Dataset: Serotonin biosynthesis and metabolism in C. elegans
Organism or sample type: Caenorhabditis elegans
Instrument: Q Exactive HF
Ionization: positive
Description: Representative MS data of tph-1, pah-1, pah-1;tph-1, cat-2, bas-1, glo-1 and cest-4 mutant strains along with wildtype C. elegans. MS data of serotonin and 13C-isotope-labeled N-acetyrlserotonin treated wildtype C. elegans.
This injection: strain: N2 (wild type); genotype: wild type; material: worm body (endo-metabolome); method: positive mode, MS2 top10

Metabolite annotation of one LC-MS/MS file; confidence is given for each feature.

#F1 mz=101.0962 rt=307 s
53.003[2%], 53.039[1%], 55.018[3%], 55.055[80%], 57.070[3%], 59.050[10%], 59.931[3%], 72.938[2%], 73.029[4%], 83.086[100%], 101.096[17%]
Likely formula C6H12O ([M+H]+, ion C6H13O+).
Fragment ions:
  101.096 C6H13O+ (precursor)
  83.086 C6H11+ loss of H2O
  59.050 C3H7O+ loss of C3H6
  55.055 C4H7+ loss of C2H6O

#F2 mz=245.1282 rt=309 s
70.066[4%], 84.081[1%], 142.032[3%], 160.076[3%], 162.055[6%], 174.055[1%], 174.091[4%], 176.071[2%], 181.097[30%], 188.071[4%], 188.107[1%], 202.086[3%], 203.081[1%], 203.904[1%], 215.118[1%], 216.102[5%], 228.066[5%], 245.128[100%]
The ion is C14H17N2O2+.
Fragment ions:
  245.128 C14H17N2O2+ (precursor)
  216.102 C13H14NO2+ loss of CH3N
  215.118 C13H15N2O+ loss of CH2O
  203.081 C11H11N2O2+ loss of C3H6
  202.086 C12H12NO2+ loss of C2H5N
  188.071 C11H10NO2+ loss of C3H7N
  181.097 C9H13N2O2+ loss of C5H4
  176.071 C10H10NO2+ loss of C4H7N
  174.091 C11H12NO+ loss of C3H5NO
  174.055 C10H8NO2+ loss of C4H9N
  162.055 C9H8NO2+ loss of C5H9N
  160.076 C10H10NO+ loss of C4H7NO
  84.081 C5H10N+
  70.066 C4H8N+

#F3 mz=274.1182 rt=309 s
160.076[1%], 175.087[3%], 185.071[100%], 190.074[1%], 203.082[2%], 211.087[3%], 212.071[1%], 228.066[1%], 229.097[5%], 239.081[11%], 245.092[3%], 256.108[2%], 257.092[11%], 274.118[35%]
The ion is C14H16N3O3+.
Fragment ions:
  274.118 C14H16N3O3+ (precursor)
  257.092 C14H13N2O3+ loss of NH3
  239.081 C14H11N2O2+ loss of H2O + NH3
  229.097 C13H13N2O2+ loss of CH3NO
  185.071 C11H9N2O+ loss of C3H7NO2

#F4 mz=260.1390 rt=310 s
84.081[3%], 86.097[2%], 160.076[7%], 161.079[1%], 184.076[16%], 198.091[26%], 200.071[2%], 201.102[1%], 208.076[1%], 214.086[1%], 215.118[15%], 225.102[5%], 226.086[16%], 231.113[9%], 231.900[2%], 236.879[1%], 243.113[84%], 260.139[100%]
Likely formula C14H17N3O2 ([M+H]+, ion C14H18N3O2+).
Chance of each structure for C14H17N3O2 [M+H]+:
  NC(=O)CCC1NCCc2c1[nH]c1ccc(O)cc21 (in silico), p=0.14
  not listed, p=0.86
Fragment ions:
  260.139 C14H18N3O2+ (precursor)
  243.113 C14H15N2O2+ loss of NH3
  231.113 C13H15N2O2+ loss of CH3N
  225.102 C14H13N2O+ loss of H2O + NH3
  215.118 C13H15N2O+ loss of CH3NO
  198.091 C13H12NO+ loss of CH6N2O
  184.076 C12H10NO+ loss of C2H8N2O
  160.076 C10H10NO+

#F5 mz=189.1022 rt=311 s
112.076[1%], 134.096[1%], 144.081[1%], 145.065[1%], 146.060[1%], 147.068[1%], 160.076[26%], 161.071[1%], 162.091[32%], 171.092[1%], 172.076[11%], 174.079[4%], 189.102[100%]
The ion is C11H13N2O+.
Fragment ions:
  189.102 C11H13N2O+ (precursor)
  174.079 C10H10N2O+•
  172.076 C11H10NO+ loss of NH3
  171.092 C11H11N2+ loss of H2O
  162.091 C10H12NO+ loss of HCN
  160.076 C10H10NO+ loss of CH3N

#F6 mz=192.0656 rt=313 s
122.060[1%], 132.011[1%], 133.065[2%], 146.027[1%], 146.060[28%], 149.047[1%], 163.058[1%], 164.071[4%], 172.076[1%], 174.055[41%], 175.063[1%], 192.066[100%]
The ion is C10H10NO3+.
Fragment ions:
  192.066 C10H10NO3+ (precursor)
  174.055 C10H8NO2+ loss of H2O
  164.071 C9H10NO2+ loss of CO
  146.060 C9H8NO+ loss of CH2O2
  133.065 C9H9O+ loss of CHNO2

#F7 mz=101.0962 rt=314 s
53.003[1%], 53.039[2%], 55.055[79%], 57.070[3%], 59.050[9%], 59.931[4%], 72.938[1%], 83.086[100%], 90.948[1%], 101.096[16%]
Likely formula C6H12O ([M+H]+, ion C6H13O+).
Fragment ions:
  101.096 C6H13O+ (precursor)
  83.086 C6H11+ loss of H2O
  59.050 C3H7O+ loss of C3H6
  55.055 C4H7+ loss of C2H6O

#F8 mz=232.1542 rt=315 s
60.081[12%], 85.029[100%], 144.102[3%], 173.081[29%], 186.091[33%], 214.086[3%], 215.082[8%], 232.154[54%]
Lipid: CAR 4:0 (C11H21NO4, [M+H]+).
Fragment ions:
  232.154 C11H22NO4+ (precursor)
  173.081 C8H13O4+ loss of C3H9N
  85.029 C4H5O2+
  60.081 C3H10N+
